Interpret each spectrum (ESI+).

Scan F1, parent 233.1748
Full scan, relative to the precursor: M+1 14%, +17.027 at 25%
50.930|5 57.034|100 [C3H5O+] 59.049|40 [C3H7O+] 81.070|7 [C6H9+] 155.974|6
-> Composition C12H25O4+; not identified further. RT 8.1 min. Energy setting: 35.
Structure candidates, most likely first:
  C=CCOCC(C)OCC(C)OCC(C)O as [M+H]+ (0.05)
  Tetrapropylene glycol, CC(O)COC(C)COC(C)COC(C)CO as [M+H-H2O]+ (0.05)
  not listed (0.90)

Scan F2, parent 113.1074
50.061|6 68.050|6 [C4H6N+ (C2H7N lost)] 70.065|8 [C4H8N+ (C2H5N lost)] 88.925|7 113.108|100 [precursor]
-> Composition C6H13N2+; not identified further. RT 8.1 min. Energy setting: 35.

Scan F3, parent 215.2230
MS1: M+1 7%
69.897|5 70.922|5 84.081|100 [C5H10N+] 112.113|9 [C7H14N+] 114.893|6 127.123|8 [C7H15N2+ (C4H12N2 lost)] 129.139|10 [C7H17N2+ (C4H10N2 lost)] 141.139|9 [C8H17N2+ (C3H10N2 lost)] 155.202|5 168.933|5 199.871|5 215.224|8 [precursor]
-> C11H27N4+; most likely C11H26N4 as [M+H]+. No structure assigned. Class: Organonitrogen compounds. RT 8.0 min. Energy setting: 35.
Structure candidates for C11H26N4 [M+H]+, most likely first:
  C=NCCCNCCCCNCCCN (0.23)
  1,4,8,12-tetrazacyclopentadecane, C1CNCCCNCCNCCCNC1 (0.06)
  1,4,7,11-tetrazacyclopentadecane, C1CCNCCNCCNCCCNC1 (0.04)
  not listed (0.67)

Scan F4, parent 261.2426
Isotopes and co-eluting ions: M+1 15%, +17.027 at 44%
57.070|36 [C4H9+] 59.050|100 [C3H7O+] 71.086|27 [C5H11+] 85.102|18 [C6H13+] 103.076|36 [C5H11O2+] 112.896|11 160.902|6
-> C15H33O3+; most likely C15H32O3 as [M+H]+. No structure assigned. Class: Organooxygen compounds. RT 8.1 min. Energy setting: 35.
Structure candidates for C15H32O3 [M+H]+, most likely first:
  1-[2-(2-methoxyethoxy)ethoxy]decane, CCCCCCCCCCOCCOCCOC (0.45)
  not listed (0.55)

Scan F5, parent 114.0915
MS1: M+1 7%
55.018|1 [C3H3O+ (C3H9N lost)] 55.054|1 [C4H7+ (C2H5NO lost)] 67.054|2 [C5H7+ (CH5NO lost)] 68.050|1 [C4H6N+ (C2H6O lost)] 69.070|12 [C5H9+ (CH3NO lost)] 70.065|1 [C4H8N+ (C2H4O lost)] 71.049|1 [C4H7O+ (C2H5N lost)] 72.081|1 [C4H10N+ (C2H2O lost)] 79.055|14 [C6H7+ (H2O + NH3 lost)] 81.058|1 86.097|1 [C5H12N+ (CO lost)] 95.049|1 96.081|9 [C6H10N+ (H2O lost)] 97.065|2 [C6H9O+ (NH3 lost)] 114.092|100 [precursor]
-> Composition C6H12NO+; not identified further. RT 8.1 min. Energy setting: 35.

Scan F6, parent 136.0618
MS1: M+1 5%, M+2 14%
64.019|6 84.081|5 91.055|8 109.011|8 119.036|22 [C5H3N4+ (NH3 lost)] 136.062|100 [precursor]
-> Composition C5H6N5+; not identified further. RT 8.0 min. Energy setting: 35.

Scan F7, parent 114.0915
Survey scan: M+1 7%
55.018|1 [C3H3O+ (C3H9N lost)] 55.054|1 [C4H7+ (C2H5NO lost)] 67.055|2 [C5H7+ (CH5NO lost)] 68.050|1 [C4H6N+ (C2H6O lost)] 69.070|11 [C5H9+ (CH3NO lost)] 70.065|1 [C4H8N+ (C2H4O lost)] 71.049|1 [C4H7O+ (C2H5N lost)] 72.081|1 [C4H10N+ (C2H2O lost)] 79.055|14 [C6H7+ (H2O + NH3 lost)] 84.081|1 [C5H10N+ (CH2O lost)] 86.097|1 [C5H12N+ (CO lost)] 95.050|1 96.081|7 [C6H10N+ (H2O lost)] 97.065|2 [C6H9O+ (NH3 lost)] 114.092|100 [precursor]
-> Composition C6H12NO+; not identified further. RT 8.0 min. Energy setting: 35.

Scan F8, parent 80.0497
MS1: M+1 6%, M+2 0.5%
51.023|1 [C4H3+ (CH3N lost)] 53.039|7 [C4H5+ (HCN lost)] 63.998|1 78.042|1 80.050|100 [precursor]
-> Composition C5H6N+; not identified further. Possibly formed in the source. RT 8.0 min. Energy setting: 35.

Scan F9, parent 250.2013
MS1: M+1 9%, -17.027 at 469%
57.034|100 [C3H5O+] 59.050|36 [C3H7O+] 81.070|5 [C6H9+] 97.998|5 99.081|10 [C6H11O+] 112.896|6 113.035|5 115.076|9 [C6H11O2+] 157.123|15 [C9H17O2+ (C3H11NO2 lost)] 176.876|17
-> Tentative composition C12H28NO4+. RT 8.0 min. Energy setting: 35.

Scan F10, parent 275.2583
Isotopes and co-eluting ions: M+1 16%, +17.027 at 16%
57.070|28 [C4H9+] 59.050|100 [C3H7O+] 69.070|5 [C5H9+] 71.086|64 [C5H11+] 85.102|54 [C6H13+] 117.092|7 [C6H13O2+]
-> C16H35O3+; most likely C16H34O3 as [M+H]+. No structure assigned. RT 8.1 min. Energy setting: 35.
Structure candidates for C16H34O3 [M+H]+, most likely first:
  1-(1-decoxypropan-2-yloxy)propan-2-ol, CCCCCCCCCCOCC(C)OCC(C)O (0.11)
  CC(C)CCCC(C)CCOCC(C)OCC(C)O (in silico) (0.08)
  not listed (0.81)

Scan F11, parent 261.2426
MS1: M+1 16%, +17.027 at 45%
57.070|40 [C4H9+] 59.049|100 [C3H7O+] 71.086|31 [C5H11+] 85.102|19 [C6H13+] 103.076|34 [C5H11O2+] 112.896|11 160.902|6
-> C15H33O3+; most likely C15H32O3 as [M+H]+. No structure assigned. Class: Organooxygen compounds. RT 8.0 min. Energy setting: 35.
Structure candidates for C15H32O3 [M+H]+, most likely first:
  1-[2-(2-methoxyethoxy)ethoxy]decane, CCCCCCCCCCOCCOCCOC (0.45)
  not listed (0.55)

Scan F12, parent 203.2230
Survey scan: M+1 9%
58.065|13 [C3H8N+] 72.081|9 [C4H10N+] 74.102|4 84.081|52 [C5H10N+] 112.113|100 129.139|69 [C7H17N2+ (*CCCCNCCCN)] 203.223|11 [precursor]
-> [M+H]+ of Spermine (C10H26N4); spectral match. NCCCNCCCCNCCCN. Class: Organic nitrogen compounds / Organonitrogen compounds. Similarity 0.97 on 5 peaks. RT 8.0 min. Energy setting: 35.

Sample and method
Sample origin: Vibrio cholerae
Acquired on: Thermo Fusion Orbitrap
Study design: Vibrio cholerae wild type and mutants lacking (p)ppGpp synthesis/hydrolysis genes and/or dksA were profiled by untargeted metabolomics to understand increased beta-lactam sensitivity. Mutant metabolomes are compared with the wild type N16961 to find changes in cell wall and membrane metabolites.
Sample: genotype: wild type; method: hilic pos; material: bacterial cells; strain: N16961 background
Dataset: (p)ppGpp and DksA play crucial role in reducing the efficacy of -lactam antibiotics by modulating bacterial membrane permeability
